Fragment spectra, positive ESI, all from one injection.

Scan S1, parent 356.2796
S (30 to 70%):
356.2795 [C20H38NO4+ (precursor)]
VS (over 70%):
72.0816 [C4H10N+]
Annotation: Likely formula C20H37NO4 ([M+H]+, ion C20H38NO4+). Likely class: Fatty Acyls. (p = 0.96). Energy setting: 27.5.
Possible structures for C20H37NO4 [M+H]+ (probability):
  CN1C(C)(C)CC(OC(=O)CCCCCCCCC(=O)O)CC1(C)C 48%
  CN1CCC(OC(=O)CCCCCCCCC(=O)O)C(C)(C)C1(C)C 10%
  CN1CC(C)(C)C(OC(=O)CCCCCCCCC(=O)O)CC1(C)C 4%
  something else 38%

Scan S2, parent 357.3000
S (30 to 70%):
247.2422 [C18H31+]; 135.1169 [C10H15+]; 93.0704 [C7H9+]; 83.0862 [C6H11+]
VS (over 70%):
121.1015 [C9H13+]; 95.0861 [C7H11+]; 81.0706 [C6H9+]; 69.0707 [C5H9+]; 67.0551 [C5H7+]; 55.0551 [C4H7+]
Annotation: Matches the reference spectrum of MG 18:1: C21H40O4, ion [M+H]+. Compound class: monoacylglycerol. Energy setting: 27.5.

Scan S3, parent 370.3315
W (up to 10%):
95.0860; 81.0706; 71.0499 [C4H7O+]; 69.0707; 55.0552 [C4H7+]
M (10 to 30%):
352.3211 [C22H42NO2+ loss of H2O]
S (30 to 70%):
370.3315 [C22H44NO3+ (precursor)]
VS (over 70%):
72.0816 [C4H10N+]
Annotation: Likely formula C22H43NO3 ([M+H]+, ion C22H44NO3+). (p = 0.96). Energy setting: 27.5.

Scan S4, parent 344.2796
W (up to 10%):
326.2689 [C19H36NO3+ loss of H2O]; 213.1596; 108.0812 [C7H10N+]; 70.0660 [C4H8N+]
M (10 to 30%):
185.1649
S (30 to 70%):
110.0968 [C7H12N+]; 86.0971 [C5H12N+]; 72.0816 [C4H10N+]
VS (over 70%):
344.2794 [C19H38NO4+ (precursor)]; 128.1072 [C7H14NO+]
Annotation: The ion is C19H38NO4+. (p = 0.98). Energy setting: 27.5.

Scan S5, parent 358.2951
W (up to 10%):
95.0861 [C7H11+]; 95.0496 [C6H7O+]; 86.0969; 81.0705 [C6H9+]
M (10 to 30%):
340.2846 [C20H38NO3+ loss of H2O]
S (30 to 70%):
358.2949 [C20H40NO4+ (precursor)]
VS (over 70%):
72.0815 [C4H10N+]
Annotation: The ion is C20H40NO4+. (p = 0.94). Energy setting: 27.5.

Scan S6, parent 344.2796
W (up to 10%):
263.1995; 95.0862 [C7H11+]; 93.0706 [C7H9+]; 79.0550 [C6H7+]; 69.0705 [C5H9+]
M (10 to 30%):
81.0707 [C6H9+]; 72.0816 [C4H10N+]; 58.0661 [C3H8N+]
S (30 to 70%):
326.2692 [C19H36NO3+ loss of H2O]
VS (over 70%):
344.2795 [C19H38NO4+ (precursor)]
Annotation: The ion is C19H38NO4+. (p = 0.99). Energy setting: 27.5.

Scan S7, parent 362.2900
W (up to 10%):
344.2795 [C19H38NO4+ loss of H2O]; 326.2695 [C19H36NO3+ loss of 2 H2O]; 126.0916 [C7H12NO+]; 108.0812 [C7H10N+]; 84.0814 [C5H10N+]; 72.0815 [C4H10N+]; 70.0659 [C4H8N+]
M (10 to 30%):
58.0660 [C3H8N+]
S (30 to 70%):
144.1020 [C7H14NO2+]
VS (over 70%):
362.2899 [C19H40NO5+ (precursor)]
Annotation: Likely formula C19H39NO5 ([M+H]+, ion C19H40NO5+). (p = 0.93). Energy setting: 27.5.

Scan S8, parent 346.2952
W (up to 10%):
310.2739 [C19H36NO2+ loss of 2 H2O]; 112.1124 [C7H14N+]; 110.0968 [C7H12N+]; 84.0814 [C5H10N+]; 81.0705 [C6H9+]; 67.0551 [C5H7+]; 58.0660 [C3H8N+]
M (10 to 30%):
328.2843 [C19H38NO3+ loss of H2O]; 128.1071 [C7H14NO+]
VS (over 70%):
346.2950 [C19H40NO4+ (precursor)]
Annotation: Likely formula C19H39NO4 ([M+H]+, ion C19H40NO4+). (p = 0.96). Energy setting: 27.5.

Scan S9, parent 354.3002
W (up to 10%):
318.2789 [C21H36NO+ loss of 2 H2O]; 264.2322 [C17H30NO+ loss of C4H10O2]; 110.0969 [C7H12N+]; 84.0815 [C5H10N+]; 81.0706 [C6H9+]; 70.0659 [C4H8N+]; 67.0550 [C5H7+]; 58.0660 [C3H8N+]
S (30 to 70%):
336.2894 [C21H38NO2+ loss of H2O]
VS (over 70%):
354.3000 [C21H40NO3+ (precursor)]
Annotation: The ion is C21H40NO3+. (p = 1.00). Energy setting: 27.5.

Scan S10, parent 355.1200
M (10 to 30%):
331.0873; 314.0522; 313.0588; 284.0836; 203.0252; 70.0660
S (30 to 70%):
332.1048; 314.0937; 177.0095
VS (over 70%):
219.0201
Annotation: No annotation. Energy setting: 27.5.

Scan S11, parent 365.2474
S (30 to 70%):
185.1326 [C14H17+]; 157.1013 [C12H13+]; 145.1012 [C11H13+]; 143.0856 [C11H11+]; 119.0858 [C9H11+]; 105.0703 [C8H9+]; 95.0861 [C7H11+]; 95.0497 [C6H7O+]; 93.0705 [C7H9+]
VS (over 70%):
365.2469 [C25H33O2+ (precursor)]
Annotation: The ion is C25H33O2+. (p = 1.00). Energy setting: 27.5.

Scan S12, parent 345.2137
W (up to 10%):
116.0709 [C5H10NO2+]
M (10 to 30%):
214.1185 [C9H16N3O3+]; 213.1233 [C10H17N2O3+]; 129.1023 [C6H13N2O+]; 84.0814 [C5H10N+]; 69.0707 [C5H9+]; 55.0551 [C4H7+]
S (30 to 70%):
70.0659 [C4H8N+]
VS (over 70%):
86.0971 [C5H12N+]; 72.0816 [C4H10N+]
Annotation: Likely formula C15H28N4O5 ([M+H]+, ion C15H29N4O5+). (p = 0.90). Energy setting: 27.5.
Possible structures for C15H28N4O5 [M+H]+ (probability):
  Val-Asn-Ile, CCC(C)C(NC(=O)C(CC(N)=O)NC(=O)C(N)C(C)C)C(=O)O 17%
  Val-Asn-Leu, CC(C)CC(NC(=O)C(CC(N)=O)NC(=O)C(N)C(C)C)C(=O)O 14%
  something else 69%

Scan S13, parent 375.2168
W (up to 10%):
133.1012 [C10H13+]; 119.0857 [C9H11+]
M (10 to 30%):
315.1951; 193.1591 [C13H21O+]; 175.1488 [C13H19+]; 123.0442 [C7H7O2+]; 121.1016 [C9H13+]; 67.0551 [C5H7+]
S (30 to 70%):
81.0342 [C5H5O+]
VS (over 70%):
95.0498 [C6H7O+]
Annotation: The ion is C22H31O5+. Likely class: Prenol lipids. (p = 1.00). Energy setting: 27.5.

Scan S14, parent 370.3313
W (up to 10%):
84.0815 [C5H10N+]; 79.0549 [C6H7+]; 69.0707 [C5H9+]; 67.0551 [C5H7+]; 55.0551 [C4H7+]
M (10 to 30%):
95.0860 [C7H11+]; 81.0706 [C6H9+]
S (30 to 70%):
352.3208 [C22H42NO2+ loss of H2O]; 72.0815 [C4H10N+]
VS (over 70%):
370.3312 [C22H44NO3+ (precursor)]
Annotation: Likely formula C22H43NO3 ([M+H]+, ion C22H44NO3+). (p = 0.94). Energy setting: 27.5.

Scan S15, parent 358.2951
S (30 to 70%):
358.2950 [C20H40NO4+ (precursor)]
VS (over 70%):
72.0816 [C4H10N+]
Annotation: The ion is C20H40NO4+. (p = 0.94). Energy setting: 27.5.

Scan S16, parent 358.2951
W (up to 10%):
341.2874; 277.2156; 135.1171 [C10H15+]; 95.0861 [C7H11+]; 93.0704 [C7H9+]; 69.0707 [C5H9+]
M (10 to 30%):
81.0706 [C6H9+]
S (30 to 70%):
340.2844 [C20H38NO3+ loss of H2O]; 72.0815 [C4H10N+]
VS (over 70%):
358.2949 [C20H40NO4+ (precursor)]
Annotation: The ion is C20H40NO4+. (p = 0.94). Energy setting: 27.5.

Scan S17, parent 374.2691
W (up to 10%):
105.0339 [C7H5O+]
S (30 to 70%):
374.2689 [C23H36NO3+ (precursor)]
VS (over 70%):
72.0816 [C4H10N+]
Annotation: The ion is C23H36NO3+. (p = 1.00). Energy setting: 27.5.

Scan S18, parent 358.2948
W (up to 10%):
277.2163 [C18H29O2+ loss of C2H11NO2]; 111.0444 [C6H7O2+]; 85.1018 [C6H13+]; 81.0706 [C6H9+]
M (10 to 30%):
95.0860 [C7H11+]; 69.0343 [C4H5O+]; 57.0707 [C4H9+]
S (30 to 70%):
72.0815 [C4H10N+]
VS (over 70%):
358.2952 [C20H40NO4+ (precursor)]; 102.0918 [C5H12NO+]
Annotation: The ion is C20H40NO4+. (p = 0.93). Energy setting: 27.5.

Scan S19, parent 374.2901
W (up to 10%):
338.2690; 124.1123; 95.0860 [C7H11+]; 93.0705 [C7H9+]; 81.0706 [C6H9+]; 69.0706 [C5H9+]; 67.0551
M (10 to 30%):
356.2794 [C20H38NO4+ loss of H2O]
VS (over 70%):
374.2897 [C20H40NO5+ (precursor)]; 72.0815 [C4H10N+]
Annotation: Likely formula C20H39NO5 ([M+H]+, ion C20H40NO5+). (p = 0.96). Energy setting: 27.5.

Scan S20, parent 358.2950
S (30 to 70%):
358.2952 [C20H40NO4+ (precursor)]
VS (over 70%):
72.0816 [C4H10N+]
Annotation: The ion is C20H40NO4+. (p = 0.94). Energy setting: 27.5.

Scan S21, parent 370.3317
W (up to 10%):
229.1795 [C13H25O3+]; 109.1015 [C8H13+]; 83.0862 [C6H11+]; 67.0551 [C5H7+]; 58.0661 [C3H8N+]
M (10 to 30%):
95.0861 [C7H11+]; 81.0705 [C6H9+]
S (30 to 70%):
352.3209 [C22H42NO2+ loss of H2O]; 72.0816 [C4H10N+]
VS (over 70%):
370.3318 [C22H44NO3+ (precursor)]
Annotation: Likely formula C22H43NO3 ([M+H]+, ion C22H44NO3+). (p = 0.94). Energy setting: 27.5.

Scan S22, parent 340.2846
W (up to 10%):
304.2638 [C20H34NO+ loss of 2 H2O]; 277.2162; 122.0966; 67.0551 [C5H7+]
M (10 to 30%):
340.2846 [C20H38NO3+ (precursor)]; 322.2740 [C20H36NO2+ loss of H2O]; 102.0918 [C5H12NO+]
VS (over 70%):
95.0497 [C6H7O+]
Annotation: The ion is C20H38NO3+. (p = 1.00). Energy setting: 27.5.

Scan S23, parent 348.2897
M (10 to 30%):
302.2843 [C21H36N+ loss of CH2O2]; 117.0702 [C9H9+]; 105.0703 [C8H9+]; 97.1019 [C7H13+]; 83.0862 [C6H11+]; 69.0707 [C5H9+]; 55.0552 [C4H7+]
S (30 to 70%):
330.2790 [C22H36NO+ loss of H2O]; 131.0857 [C10H11+]
VS (over 70%):
91.0548 [C7H7+]
Annotation: The ion is C22H38NO2+. (p = 0.98). Energy setting: 27.5.

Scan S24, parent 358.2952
W (up to 10%):
95.0860; 81.0706; 69.0669; 57.0344 [C3H5O+]
M (10 to 30%):
340.2847 [C20H38NO3+ loss of H2O]
VS (over 70%):
358.2949 [C20H40NO4+ (precursor)]; 72.0816 [C4H10N+]
Annotation: The ion is C20H40NO4+. (p = 0.94). Energy setting: 27.5.

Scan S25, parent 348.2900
S (30 to 70%):
348.2899 [C22H38NO2+ (precursor)]
VS (over 70%):
72.0816 [C4H10N+]
Annotation: The ion is C22H38NO2+. (p = 0.98). Energy setting: 27.5.

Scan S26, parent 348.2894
W (up to 10%):
331.2837; 117.0701 [C9H9+]; 110.0966 [C7H12N+]; 84.0814 [C5H10N+]; 70.0659 [C4H8N+]; 58.0659 [C3H8N+]
M (10 to 30%):
312.2686 [C22H34N+ loss of 2 H2O]; 91.0549 [C7H7+]
S (30 to 70%):
330.2791 [C22H36NO+ loss of H2O]
VS (over 70%):
348.2896 [C22H38NO2+ (precursor)]
Annotation: The ion is C22H38NO2+. (p = 1.00). Energy setting: 27.5.

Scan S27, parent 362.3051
W (up to 10%):
131.0857 [C10H11+]; 117.0702 [C9H9+]; 98.0970 [C6H12N+]; 81.0706 [C6H9+]; 67.0550 [C5H7+]; 58.0660 [C3H8N+]
M (10 to 30%):
344.2945 [C23H38NO+ loss of H2O]; 91.0548 [C7H7+]; 72.0816 [C4H10N+]
VS (over 70%):
362.3052 [C23H40NO2+ (precursor)]
Annotation: The ion is C23H40NO2+. (p = 1.00). Energy setting: 27.5.

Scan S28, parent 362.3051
W (up to 10%):
345.2988; 143.0856 [C11H11+]; 129.0702 [C10H9+]; 84.0815 [C5H10N+]
M (10 to 30%):
117.0702 [C9H9+]; 81.0706 [C6H9+]; 72.0816 [C4H10N+]
S (30 to 70%):
344.2948 [C23H38NO+ loss of H2O]; 91.0548 [C7H7+]
VS (over 70%):
362.3052 [C23H40NO2+ (precursor)]
Annotation: The ion is C23H40NO2+. (p = 1.00). Energy setting: 27.5.

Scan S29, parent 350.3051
W (up to 10%):
107.0859 [C8H11+]; 98.0968 [C6H12N+]
M (10 to 30%):
95.0861 [C7H11+]; 93.0705 [C7H9+]; 81.0706 [C6H9+]; 79.0550 [C6H7+]; 72.0816 [C4H10N+]; 67.0551 [C5H7+]
S (30 to 70%):
332.2946 [C22H38NO+ loss of H2O]
VS (over 70%):
350.3053 [C22H40NO2+ (precursor)]
Annotation: The ion is C22H40NO2+. (p = 1.00). Energy setting: 27.5.

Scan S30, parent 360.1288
M (10 to 30%):
229.1180; 201.1232; 145.0284 [C9H5O2+]; 135.0441 [C8H7O2+]; 86.0970; 58.0660
S (30 to 70%):
181.0496 [C9H9O4+]; 72.0816; 70.0659
VS (over 70%):
163.0390 [C9H7O3+]
Annotation: The ion is C15H22NO9+. (p = 1.00). Energy setting: 27.5.

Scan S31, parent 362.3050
W (up to 10%):
185.1320 [C14H17+]; 143.0857 [C11H11+]; 129.0703 [C10H9+]; 57.0344 [C3H5O+]
M (10 to 30%):
117.0702 [C9H9+]; 81.0706 [C6H9+]; 72.0816 [C4H10N+]
S (30 to 70%):
344.2949 [C23H38NO+ loss of H2O]; 91.0549 [C7H7+]
VS (over 70%):
362.3052 [C23H40NO2+ (precursor)]
Annotation: The ion is C23H40NO2+. (p = 1.00). Energy setting: 27.5.

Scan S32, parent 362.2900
W (up to 10%):
326.2692 [C19H36NO3+ loss of 2 H2O]; 144.1019 [C7H14NO2+]; 95.0860 [C7H11+]; 81.0705 [C6H9+]; 79.0549 [C6H7+]; 72.0816 [C4H10N+]; 67.0551 [C5H7+]
M (10 to 30%):
344.2796 [C19H38NO4+ loss of H2O]; 58.0660 [C3H8N+]
VS (over 70%):
362.2898 [C19H40NO5+ (precursor)]
Annotation: Likely formula C19H39NO5 ([M+H]+, ion C19H40NO5+). (p = 0.96). Energy setting: 27.5.

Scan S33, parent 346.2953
W (up to 10%):
93.0705 [C7H9+]; 69.0707 [C5H9+]
M (10 to 30%):
310.2743 [C19H36NO2+ loss of 2 H2O]; 95.0862 [C7H11+]; 67.0552 [C5H7+]; 58.0660 [C3H8N+]; 56.0503 [C3H6N+]
S (30 to 70%):
81.0706 [C6H9+]
VS (over 70%):
346.2962 [C19H40NO4+ (precursor)]; 328.2847 [C19H38NO3+ loss of H2O]
Annotation: Likely formula C19H39NO4 ([M+H]+, ion C19H40NO4+). (p = 0.91). Energy setting: 27.5.

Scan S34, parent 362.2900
W (up to 10%):
264.2685 [C18H34N+ loss of CH6O5]; 84.0815 [C5H10N+]; 67.0550 [C5H7+]
M (10 to 30%):
344.2790; 280.2635 [C18H34NO+ loss of CH6O4]; 95.0861 [C7H11+]; 81.0706 [C6H9+]; 58.0660 [C3H8N+]
S (30 to 70%):
72.0816 [C4H10N+]
VS (over 70%):
362.2897 [C19H40NO5+ (precursor)]
Annotation: Likely formula C19H39NO5 ([M+H]+, ion C19H40NO5+). (p = 0.92). Energy setting: 27.5.

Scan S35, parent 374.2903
W (up to 10%):
102.0919; 95.0860 [C7H11+]; 93.0705 [C7H9+]; 81.0706 [C6H9+]; 70.0660; 67.0551 [C5H7+]
M (10 to 30%):
356.2797 [C20H38NO4+ loss of H2O]; 95.0497 [C6H7O+]
VS (over 70%):
374.2898 [C20H40NO5+ (precursor)]; 72.0816 [C4H10N+]
Annotation: Likely formula C20H39NO5 ([M+H]+, ion C20H40NO5+). (p = 0.96). Energy setting: 27.5.

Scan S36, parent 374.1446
W (up to 10%):
149.0598 [C9H9O2+]; 89.0392 [C7H5+]; 84.0816; 72.0815; 69.0344 [C4H5O+]
M (10 to 30%):
117.0338 [C8H5O+]; 85.0291 [C4H5O2+]
S (30 to 70%):
195.0654 [C10H11O4+]; 145.0286 [C9H5O2+]
VS (over 70%):
177.0547 [C10H9O3+]
Annotation: The ion is C16H24NO9+. Likely class: Organooxygen compounds. (p = 1.00). Energy setting: 27.5.

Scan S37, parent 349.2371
S (30 to 70%):
119.0859 [C9H11+]; 95.0861 [C7H11+]; 93.0704 [C7H9+]; 91.0548 [C7H7+]; 72.0816; 69.0707 [C5H9+]
VS (over 70%):
105.0702 [C8H9+]; 81.0706 [C6H9+]; 79.0549 [C6H7+]; 67.0551 [C5H7+]
Annotation: The ion is C21H33O4+. (p = 1.00). Energy setting: 27.5.
Possible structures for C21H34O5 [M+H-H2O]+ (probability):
  CCC=CCC1C(=O)C=CC1CCCCCCCC(=O)OCC(O)CO 38%
  something else 62%

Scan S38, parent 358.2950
W (up to 10%):
322.2729; 124.1122; 81.0705 [C6H9+]; 70.0660; 67.0551; 57.0708 [C4H9+]
M (10 to 30%):
340.2845 [C20H38NO3+ loss of H2O]
S (30 to 70%):
358.2958 [C20H40NO4+ (precursor)]
VS (over 70%):
72.0815 [C4H10N+]
Annotation: The ion is C20H40NO4+. (p = 0.94). Energy setting: 27.5.
